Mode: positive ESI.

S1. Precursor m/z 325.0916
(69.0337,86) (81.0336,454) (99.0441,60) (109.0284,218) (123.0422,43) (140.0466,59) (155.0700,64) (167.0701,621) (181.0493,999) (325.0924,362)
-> The ion is C15H17O8+. Estimated probability 0.98. RT 3.0 min.
Annotated peaks: 69.0337: C4H5O+ | 81.0336: C5H5O+ | 99.0441: C5H7O2+ | 109.0284: C6H5O2+ | 155.0700: C8H11O3+ | 167.0701: C9H11O3+ | 181.0493: C9H9O4+ | 325.0924: C15H17O8+ (precursor)
Possible structures for C15H20O10 [M+H-2H2O]+ (probability): COc1cc(C(=O)OCC2OC(O)C(O)C(O)C2O)cc(OC)c1O, p=0.28 | not listed, p=0.72

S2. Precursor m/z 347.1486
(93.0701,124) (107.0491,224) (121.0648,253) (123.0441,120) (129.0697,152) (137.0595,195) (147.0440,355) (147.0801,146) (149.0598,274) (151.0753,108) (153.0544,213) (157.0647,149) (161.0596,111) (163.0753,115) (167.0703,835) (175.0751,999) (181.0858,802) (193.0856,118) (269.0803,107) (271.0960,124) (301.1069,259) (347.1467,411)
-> The ion is C19H23O6+. Estimated probability 1.00. RT 3.0 min.
Annotated peaks: 93.0701: C7H9+ | 107.0491: C7H7O+ | 121.0648: C8H9O+ | 123.0441: C7H7O2+ | 129.0697: C10H9+ | 137.0595: C8H9O2+ | 147.0440: C9H7O2+ | 147.0801: C10H11O+ | 149.0598: C9H9O2+ | 151.0753: C9H11O2+ | 153.0544: C8H9O3+ | 157.0647: C11H9O+ | 161.0596: C10H9O2+ | 163.0753: C10H11O2+ | 167.0703: C9H11O3+ | 175.0751: C11H11O2+ | 181.0858: C10H13O3+ | 193.0856: C11H13O3+ | 269.0803: C16H13O4+ | 271.0960: C16H15O4+ | 301.1069: C17H17O5+ | 347.1467: C19H23O6+ (precursor)

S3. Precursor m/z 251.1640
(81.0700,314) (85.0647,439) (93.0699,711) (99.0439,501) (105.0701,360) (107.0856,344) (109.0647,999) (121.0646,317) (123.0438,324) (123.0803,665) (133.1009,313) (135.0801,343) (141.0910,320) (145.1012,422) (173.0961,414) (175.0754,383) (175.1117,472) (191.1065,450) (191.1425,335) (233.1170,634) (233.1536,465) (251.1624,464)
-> The ion is C15H23O3+. May be an in-source fragment. Estimated probability 1.00. RT 3.1 min.
Annotated peaks: 81.0700: C6H9+ | 85.0647: C5H9O+ | 93.0699: C7H9+ | 99.0439: C5H7O2+ | 105.0701: C8H9+ | 107.0856: C8H11+ | 109.0647: C7H9O+ | 121.0646: C8H9O+ | 123.0438: C7H7O2+ | 123.0803: C8H11O+ | 133.1009: C10H13+ | 135.0801: C9H11O+ | 141.0910: C8H13O2+ | 145.1012: C11H13+ | 173.0961: C12H13O+ | 175.1117: C12H15O+ | 191.1065: C12H15O2+ | 191.1425: C13H19O+ | 233.1536: C15H21O2+ | 251.1624: C15H23O3+ (precursor)

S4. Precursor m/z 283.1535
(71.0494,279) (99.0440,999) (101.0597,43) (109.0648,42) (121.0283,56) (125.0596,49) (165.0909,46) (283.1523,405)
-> The ion is C15H23O5+. Estimated probability 0.99. RT 3.2 min.
Annotated peaks: 71.0494: C4H7O+ | 99.0440: C5H7O2+ | 101.0597: C5H9O2+ | 109.0648: C7H9O+ | 121.0283: C7H5O2+ | 125.0596: C7H9O2+ | 165.0909: C10H13O2+ | 283.1523: C15H23O5+ (precursor)

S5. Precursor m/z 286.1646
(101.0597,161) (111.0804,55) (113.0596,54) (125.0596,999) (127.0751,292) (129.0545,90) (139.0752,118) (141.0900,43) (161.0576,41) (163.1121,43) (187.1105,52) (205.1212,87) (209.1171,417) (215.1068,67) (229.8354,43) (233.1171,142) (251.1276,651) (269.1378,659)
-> Likely formula C14H20O5 ([M+NH4]+, ion C14H24NO5+). Estimated probability 0.99. RT 3.2 min.
Annotated peaks: 101.0597: C5H9O2+ | 111.0804: C7H11O+ | 113.0596: C6H9O2+ | 125.0596: C7H9O2+ | 127.0751: C7H11O2+ | 129.0545: C6H9O3+ | 139.0752: C8H11O2+ | 141.0900: C8H13O2+ | 163.1121: C11H15O+ | 205.1212: C13H17O2+ | 209.1171: C12H17O3+ | 215.1068: C14H15O2+ | 233.1171: C14H17O3+ | 251.1276: C14H19O4+ | 269.1378: C14H21O5+
Possible structures for C14H20O5 [M+NH4]+ (probability): CC1(C2CCC(C3(C)CCC(=O)O3)O2)CCC(=O)O1, p=0.47 | not listed, p=0.53

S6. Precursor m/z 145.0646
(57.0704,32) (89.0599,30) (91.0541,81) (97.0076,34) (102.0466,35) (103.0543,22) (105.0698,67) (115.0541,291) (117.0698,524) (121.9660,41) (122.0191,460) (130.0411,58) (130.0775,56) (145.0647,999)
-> The ion is C10H9O+. Estimated probability 1.00. RT 3.2 min.
Annotated peaks: 91.0541: C7H7+ | 103.0543: C8H7+ | 115.0541: C9H7+ | 117.0698: C9H9+ | 130.0411: C9H6O+• | 145.0647: C10H9O+ (precursor)

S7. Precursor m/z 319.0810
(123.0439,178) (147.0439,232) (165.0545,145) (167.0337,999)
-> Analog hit: 3`,4,4`,5,7-Pentahydroxyflavan | Oc1cc(O)c2c(c1)OC(c1ccc(O)c(O)c1)CC2O | [M+H]+ | delta +27.9949 | +CO. So [M+H]+ of C16H14O7. The scaffold is a hypothesis. RT 3.2 min.
Annotated peaks: 123.0439: C7H7O2+ | 147.0439: C9H7O2+ | 165.0545: C9H9O3+ | 167.0337: C8H7O4+

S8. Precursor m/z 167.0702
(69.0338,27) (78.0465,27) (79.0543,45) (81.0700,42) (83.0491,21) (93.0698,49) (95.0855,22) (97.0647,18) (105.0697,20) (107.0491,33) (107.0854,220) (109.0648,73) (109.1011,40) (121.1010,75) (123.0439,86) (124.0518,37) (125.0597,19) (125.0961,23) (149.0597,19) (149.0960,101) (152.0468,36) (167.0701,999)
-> The ion is C9H11O3+. May be an in-source fragment. Estimated probability 1.00. RT 3.3 min.
Annotated peaks: 69.0338: C4H5O+ | 78.0465: C6H6+• | 79.0543: C6H7+ | 81.0700: C6H9+ | 83.0491: C5H7O+ | 93.0698: C7H9+ | 95.0855: C7H11+ | 97.0647: C6H9O+ | 105.0697: C8H9+ | 107.0491: C7H7O+ | 109.0648: C7H9O+ | 123.0439: C7H7O2+ | 124.0518: C7H8O2+• | 125.0597: C7H9O2+ | 149.0597: C9H9O2+ | 152.0468: C8H8O3+• | 167.0701: C9H11O3+ (precursor)

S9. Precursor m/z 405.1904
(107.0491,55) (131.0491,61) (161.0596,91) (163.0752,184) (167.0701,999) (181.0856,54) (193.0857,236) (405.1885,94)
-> The ion is C22H29O7+. Estimated probability 1.00. RT 3.3 min.
Annotated peaks: 107.0491: C7H7O+ | 131.0491: C9H7O+ | 161.0596: C10H9O2+ | 163.0752: C10H11O2+ | 167.0701: C9H11O3+ | 181.0856: C10H13O3+ | 193.0857: C11H13O3+ | 405.1885: C22H29O7+ (precursor)

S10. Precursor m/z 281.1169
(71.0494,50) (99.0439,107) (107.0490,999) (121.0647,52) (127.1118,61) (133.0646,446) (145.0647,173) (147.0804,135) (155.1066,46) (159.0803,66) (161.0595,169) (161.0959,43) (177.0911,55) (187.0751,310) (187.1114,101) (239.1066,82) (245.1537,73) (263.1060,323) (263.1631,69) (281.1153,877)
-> No confident match or formula. RT 3.3 min.

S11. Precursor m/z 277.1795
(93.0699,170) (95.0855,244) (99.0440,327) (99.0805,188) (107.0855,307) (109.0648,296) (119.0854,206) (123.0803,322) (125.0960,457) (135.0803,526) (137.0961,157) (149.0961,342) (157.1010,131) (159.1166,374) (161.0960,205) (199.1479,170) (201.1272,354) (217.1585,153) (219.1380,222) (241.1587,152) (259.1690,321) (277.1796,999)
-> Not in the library, but it fragments like 7alpha-Hydroxydehydrocostus lactone (C=C1CCC2(O)C(=C)C(=O)OC2C2C(=C)CCC12) offset by +30.0470 = +C2H6. Likely C17H24O3, observed as [M+H]+. Treat the relationship as a lead only. RT 3.4 min.
Annotated peaks: 93.0699: C7H9+ | 95.0855: C7H11+ | 99.0440: C5H7O2+ | 99.0805: C6H11O+ | 107.0855: C8H11+ | 109.0648: C7H9O+ | 119.0854: C9H11+ | 123.0803: C8H11O+ | 125.0960: C8H13O+ | 135.0803: C9H11O+ | 149.0961: C10H13O+ | 157.1010: C12H13+ | 159.1166: C12H15+ | 201.1272: C14H17O+ | 217.1585: C15H21O+ | 219.1380: C14H19O2+ | 241.1587: C17H21O+ | 259.1690: C17H23O2+ | 277.1796: C17H25O3+ (precursor)

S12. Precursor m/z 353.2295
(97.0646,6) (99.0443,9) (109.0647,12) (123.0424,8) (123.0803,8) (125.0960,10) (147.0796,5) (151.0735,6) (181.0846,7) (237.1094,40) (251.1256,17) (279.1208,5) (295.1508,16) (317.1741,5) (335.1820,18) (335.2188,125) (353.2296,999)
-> Likely formula C18H34O5 ([M+Na]+, ion C18H34NaO5+). Estimated probability 0.96. RT 3.4 min.
Annotated peaks: 97.0646: C6H9O+ | 99.0443: C5H7O2+ | 109.0647: C7H9O+ | 123.0424: C5H8NaO2+ | 123.0803: C8H11O+ | 125.0960: C8H13O+ | 147.0796: C10H11O+ | 151.0735: C7H12NaO2+ | 237.1094: C11H18NaO4+ | 251.1256: C12H20NaO4+ | 295.1508: C14H24NaO5+ | 335.2188: C18H32NaO4+ | 353.2296: C18H34NaO5+ (precursor)

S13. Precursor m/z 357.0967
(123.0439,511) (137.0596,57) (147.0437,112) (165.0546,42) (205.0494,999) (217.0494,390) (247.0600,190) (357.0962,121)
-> Likely formula C19H16O7 ([M+H]+, ion C19H17O7+). Class: Flavonoids. Estimated probability 0.96. RT 3.4 min.
Annotated peaks: 123.0439: C7H7O2+ | 137.0596: C8H9O2+ | 147.0437: C9H7O2+ | 165.0546: C9H9O3+ | 205.0494: C11H9O4+ | 217.0494: C12H9O4+ | 247.0600: C13H11O5+ | 357.0962: C19H17O7+ (precursor)

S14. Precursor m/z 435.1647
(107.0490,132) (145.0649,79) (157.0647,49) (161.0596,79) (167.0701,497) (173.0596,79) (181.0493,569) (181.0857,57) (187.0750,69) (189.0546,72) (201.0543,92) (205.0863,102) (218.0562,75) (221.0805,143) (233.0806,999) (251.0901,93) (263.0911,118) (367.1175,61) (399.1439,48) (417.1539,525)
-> Likely formula C22H26O9 ([M+H]+, ion C22H27O9+). Class: Furanoid lignans. Estimated probability 0.99. RT 3.4 min.
Annotated peaks: 107.0490: C7H7O+ | 145.0649: C10H9O+ | 157.0647: C11H9O+ | 161.0596: C10H9O2+ | 167.0701: C9H11O3+ | 173.0596: C11H9O2+ | 181.0493: C9H9O4+ | 181.0857: C10H13O3+ | 187.0750: C12H11O2+ | 189.0546: C11H9O3+ | 201.0543: C12H9O3+ | 205.0863: C12H13O3+ | 221.0805: C12H13O4+ | 233.0806: C13H13O4+ | 263.0911: C14H15O5+ | 367.1175: C21H19O6+ | 399.1439: C22H23O7+ | 417.1539: C22H25O8+
Possible structures for C22H26O9 [M+H]+ (probability): Ciwujiatone, COc1cc(C(=O)C2COC(c3cc(OC)c(O)c(OC)c3)C2CO)cc(OC)c1O, p=0.45 | COc1cc(C2OCC3C2COC3(O)c2cc(OC)c(O)c(OC)c2)cc(OC)c1O (in silico), p=0.03 | not listed, p=0.52

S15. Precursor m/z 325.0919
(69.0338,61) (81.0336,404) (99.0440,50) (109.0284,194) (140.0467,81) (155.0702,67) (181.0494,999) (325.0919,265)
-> The ion is C15H17O8+. Estimated probability 0.98. RT 3.4 min.
Annotated peaks: 69.0338: C4H5O+ | 81.0336: C5H5O+ | 99.0440: C5H7O2+ | 109.0284: C6H5O2+ | 155.0702: C8H11O3+ | 181.0494: C9H9O4+ | 325.0919: C15H17O8+ (precursor)
Possible structures for C15H20O10 [M+H-2H2O]+ (probability): COc1cc(C(=O)OCC2OC(O)C(O)C(O)C2O)cc(OC)c1O, p=0.28 | not listed, p=0.72

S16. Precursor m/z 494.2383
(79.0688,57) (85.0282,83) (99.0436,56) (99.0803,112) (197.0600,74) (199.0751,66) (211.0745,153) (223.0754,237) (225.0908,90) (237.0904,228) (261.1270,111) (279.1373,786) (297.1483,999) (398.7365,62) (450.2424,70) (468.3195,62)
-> Likely formula C25H32O9 ([M+NH4]+, ion C25H36NO9+). Estimated probability 0.97. RT 3.5 min.
Annotated peaks: 85.0282: C4H5O2+ | 99.0436: C5H7O2+ | 99.0803: C6H11O+ | 197.0600: C13H9O2+ | 199.0751: C13H11O2+ | 211.0745: C14H11O2+ | 223.0754: C15H11O2+ | 225.0908: C15H13O2+ | 237.0904: C16H13O2+ | 261.1270: C19H17O+ | 297.1483: C19H21O3+

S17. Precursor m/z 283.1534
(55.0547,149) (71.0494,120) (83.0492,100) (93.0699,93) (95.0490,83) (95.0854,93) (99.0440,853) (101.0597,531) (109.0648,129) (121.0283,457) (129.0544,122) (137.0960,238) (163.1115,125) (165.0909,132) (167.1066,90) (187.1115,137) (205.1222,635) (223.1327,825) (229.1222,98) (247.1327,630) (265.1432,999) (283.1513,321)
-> The ion is C15H23O5+. Estimated probability 1.00. RT 3.6 min.
Annotated peaks: 55.0547: C4H7+ | 71.0494: C4H7O+ | 83.0492: C5H7O+ | 93.0699: C7H9+ | 95.0490: C6H7O+ | 95.0854: C7H11+ | 99.0440: C5H7O2+ | 101.0597: C5H9O2+ | 109.0648: C7H9O+ | 121.0283: C7H5O2+ | 129.0544: C6H9O3+ | 137.0960: C9H13O+ | 163.1115: C11H15O+ | 165.0909: C10H13O2+ | 167.1066: C10H15O2+ | 187.1115: C13H15O+ | 205.1222: C13H17O2+ | 223.1327: C13H19O3+ | 229.1222: C15H17O2+ | 247.1327: C15H19O3+ | 265.1432: C15H21O4+ | 283.1513: C15H23O5+ (precursor)

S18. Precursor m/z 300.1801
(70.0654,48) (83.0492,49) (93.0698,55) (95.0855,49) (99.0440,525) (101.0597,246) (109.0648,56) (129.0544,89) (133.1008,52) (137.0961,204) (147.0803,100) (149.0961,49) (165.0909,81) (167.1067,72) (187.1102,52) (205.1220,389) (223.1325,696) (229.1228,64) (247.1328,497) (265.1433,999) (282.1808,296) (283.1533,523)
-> Likely formula C15H22O5 ([M+NH4]+, ion C15H26NO5+). Estimated probability 0.98. RT 3.6 min.
Annotated peaks: 83.0492: C5H7O+ | 93.0698: C7H9+ | 95.0855: C7H11+ | 99.0440: C5H7O2+ | 101.0597: C5H9O2+ | 109.0648: C7H9O+ | 129.0544: C6H9O3+ | 133.1008: C10H13+ | 137.0961: C9H13O+ | 147.0803: C10H11O+ | 149.0961: C10H13O+ | 165.0909: C10H13O2+ | 167.1067: C10H15O2+ | 205.1220: C13H17O2+ | 223.1325: C13H19O3+ | 229.1228: C15H17O2+ | 247.1328: C15H19O3+ | 265.1433: C15H21O4+ | 283.1533: C15H23O5+
Possible structures for C15H22O5 [M+NH4]+ (probability): 2,5,8,11,14-Pentadecanepentone, CC(=O)CCC(=O)CCC(=O)CCC(=O)CCC(C)=O, p=0.13 | not listed, p=0.87

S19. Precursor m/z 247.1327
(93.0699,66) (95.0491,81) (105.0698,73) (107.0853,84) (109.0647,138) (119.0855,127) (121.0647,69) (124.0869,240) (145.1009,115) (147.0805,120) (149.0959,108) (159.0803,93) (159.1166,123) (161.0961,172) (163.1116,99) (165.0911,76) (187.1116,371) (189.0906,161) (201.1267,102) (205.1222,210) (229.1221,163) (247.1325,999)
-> The ion is C15H19O3+. Estimated probability 1.00. RT 3.6 min.
Annotated peaks: 93.0699: C7H9+ | 95.0491: C6H7O+ | 105.0698: C8H9+ | 107.0853: C8H11+ | 109.0647: C7H9O+ | 119.0855: C9H11+ | 121.0647: C8H9O+ | 145.1009: C11H13+ | 147.0805: C10H11O+ | 149.0959: C10H13O+ | 159.0803: C11H11O+ | 159.1166: C12H15+ | 161.0961: C11H13O+ | 163.1116: C11H15O+ | 165.0911: C10H13O2+ | 187.1116: C13H15O+ | 189.0906: C12H13O2+ | 201.1267: C14H17O+ | 205.1222: C13H17O2+ | 229.1221: C15H17O2+ | 247.1325: C15H19O3+ (precursor)

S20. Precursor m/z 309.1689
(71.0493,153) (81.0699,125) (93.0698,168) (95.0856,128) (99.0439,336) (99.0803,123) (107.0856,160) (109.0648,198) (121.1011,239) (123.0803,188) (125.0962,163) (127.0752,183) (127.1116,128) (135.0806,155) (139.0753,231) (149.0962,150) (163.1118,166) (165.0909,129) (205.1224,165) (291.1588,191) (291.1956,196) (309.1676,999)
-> The ion is C17H25O5+. This ion alone may not settle the call. Estimated probability 0.94. RT 3.6 min.
Annotated peaks: 71.0493: C4H7O+ | 81.0699: C6H9+ | 93.0698: C7H9+ | 95.0856: C7H11+ | 99.0439: C5H7O2+ | 99.0803: C6H11O+ | 107.0856: C8H11+ | 109.0648: C7H9O+ | 123.0803: C8H11O+ | 125.0962: C8H13O+ | 127.0752: C7H11O2+ | 127.1116: C8H15O+ | 135.0806: C9H11O+ | 139.0753: C8H11O2+ | 149.0962: C10H13O+ | 163.1118: C11H15O+ | 165.0909: C10H13O2+ | 205.1224: C13H17O2+ | 291.1588: C17H23O4+ | 309.1676: C17H25O5+ (precursor)

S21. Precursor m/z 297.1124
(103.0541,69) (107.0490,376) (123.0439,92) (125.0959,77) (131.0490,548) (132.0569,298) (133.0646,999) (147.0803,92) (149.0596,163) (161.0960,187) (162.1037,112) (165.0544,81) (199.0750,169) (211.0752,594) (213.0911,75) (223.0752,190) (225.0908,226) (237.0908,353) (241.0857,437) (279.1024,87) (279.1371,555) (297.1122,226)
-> The ion is C18H17O4+. Estimated probability 1.00. RT 3.6 min.
Annotated peaks: 103.0541: C8H7+ | 107.0490: C7H7O+ | 123.0439: C7H7O2+ | 131.0490: C9H7O+ | 132.0569: C9H8O+• | 133.0646: C9H9O+ | 147.0803: C10H11O+ | 149.0596: C9H9O2+ | 161.0960: C11H13O+ | 165.0544: C9H9O3+ | 199.0750: C13H11O2+ | 211.0752: C14H11O2+ | 213.0911: C14H13O2+ | 223.0752: C15H11O2+ | 225.0908: C15H13O2+ | 237.0908: C16H13O2+ | 241.0857: C15H13O3+ | 279.1024: C18H15O3+ | 297.1122: C18H17O4+ (precursor)

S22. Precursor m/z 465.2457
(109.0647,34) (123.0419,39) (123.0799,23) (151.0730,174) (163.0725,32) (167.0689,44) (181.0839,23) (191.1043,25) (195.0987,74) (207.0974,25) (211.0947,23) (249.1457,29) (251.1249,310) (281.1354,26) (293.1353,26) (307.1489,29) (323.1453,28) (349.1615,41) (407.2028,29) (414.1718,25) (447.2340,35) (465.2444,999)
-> Likely formula C23H38O8 ([M+Na]+, ion C23H38NaO8+). Estimated probability 0.91. RT 3.7 min.
Annotated peaks: 109.0647: C7H9O+ | 123.0419: C5H8NaO2+ | 123.0799: C8H11O+ | 151.0730: C7H12NaO2+ | 163.0725: C8H12NaO2+ | 181.0839: C8H14NaO3+ | 191.1043: C10H16NaO2+ | 195.0987: C9H16NaO3+ | 211.0947: C9H16NaO4+ | 249.1457: C13H22NaO3+ | 251.1249: C12H20NaO4+ | 281.1354: C13H22NaO5+ | 293.1353: C14H22NaO5+ | 323.1453: C15H24NaO6+ | 349.1615: C17H26NaO6+ | 407.2028: C20H32NaO7+ | 447.2340: C23H36NaO7+ | 465.2444: C23H38NaO8+ (precursor)

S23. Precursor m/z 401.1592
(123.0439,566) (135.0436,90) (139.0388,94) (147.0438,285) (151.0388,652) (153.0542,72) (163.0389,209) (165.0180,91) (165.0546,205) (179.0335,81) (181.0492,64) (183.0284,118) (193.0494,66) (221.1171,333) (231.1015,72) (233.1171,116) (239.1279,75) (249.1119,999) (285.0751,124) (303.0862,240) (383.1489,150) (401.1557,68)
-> The ion is C22H25O7+. Class: Flavonoids. Estimated probability 0.99. RT 3.7 min.
Annotated peaks: 123.0439: C7H7O2+ | 135.0436: C8H7O2+ | 139.0388: C7H7O3+ | 147.0438: C9H7O2+ | 151.0388: C8H7O3+ | 153.0542: C8H9O3+ | 163.0389: C9H7O3+ | 165.0180: C8H5O4+ | 165.0546: C9H9O3+ | 179.0335: C9H7O4+ | 181.0492: C9H9O4+ | 183.0284: C8H7O5+ | 193.0494: C10H9O4+ | 221.1171: C13H17O3+ | 231.1015: C14H15O3+ | 233.1171: C14H17O3+ | 239.1279: C13H19O4+ | 249.1119: C14H17O4+ | 285.0751: C16H13O5+ | 303.0862: C16H15O6+ | 383.1489: C22H23O6+ | 401.1557: C22H25O7+ (precursor)

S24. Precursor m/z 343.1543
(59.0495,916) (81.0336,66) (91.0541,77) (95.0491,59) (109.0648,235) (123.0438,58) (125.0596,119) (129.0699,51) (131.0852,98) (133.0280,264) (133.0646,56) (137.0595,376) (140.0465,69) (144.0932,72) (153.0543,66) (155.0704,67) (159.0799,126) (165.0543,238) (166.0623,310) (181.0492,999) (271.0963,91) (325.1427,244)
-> The ion is C20H23O5+. Estimated probability 1.00. RT 3.7 min.
Annotated peaks: 59.0495: C3H7O+ | 81.0336: C5H5O+ | 91.0541: C7H7+ | 95.0491: C6H7O+ | 109.0648: C7H9O+ | 123.0438: C7H7O2+ | 125.0596: C7H9O2+ | 129.0699: C10H9+ | 131.0852: C10H11+ | 133.0280: C8H5O2+ | 133.0646: C9H9O+ | 137.0595: C8H9O2+ | 153.0543: C8H9O3+ | 155.0704: C8H11O3+ | 159.0799: C11H11O+ | 165.0543: C9H9O3+ | 166.0623: C9H10O3+• | 181.0492: C9H9O4+ | 271.0963: C16H15O4+ | 325.1427: C20H21O4+

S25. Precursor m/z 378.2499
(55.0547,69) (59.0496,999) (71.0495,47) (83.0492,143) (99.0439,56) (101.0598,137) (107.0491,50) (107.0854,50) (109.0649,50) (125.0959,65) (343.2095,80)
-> Likely formula C18H32O7 ([M+NH4]+, ion C18H36NO7+). Estimated probability 0.95. RT 3.8 min.
Annotated peaks: 55.0547: C4H7+ | 59.0496: C3H7O+ | 71.0495: C4H7O+ | 83.0492: C5H7O+ | 99.0439: C5H7O2+ | 101.0598: C5H9O2+ | 107.0491: C7H7O+ | 107.0854: C8H11+ | 109.0649: C7H9O+ | 125.0959: C8H13O+

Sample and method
Source given for the study: environmental samples
Acquired on: Q Exactive
Run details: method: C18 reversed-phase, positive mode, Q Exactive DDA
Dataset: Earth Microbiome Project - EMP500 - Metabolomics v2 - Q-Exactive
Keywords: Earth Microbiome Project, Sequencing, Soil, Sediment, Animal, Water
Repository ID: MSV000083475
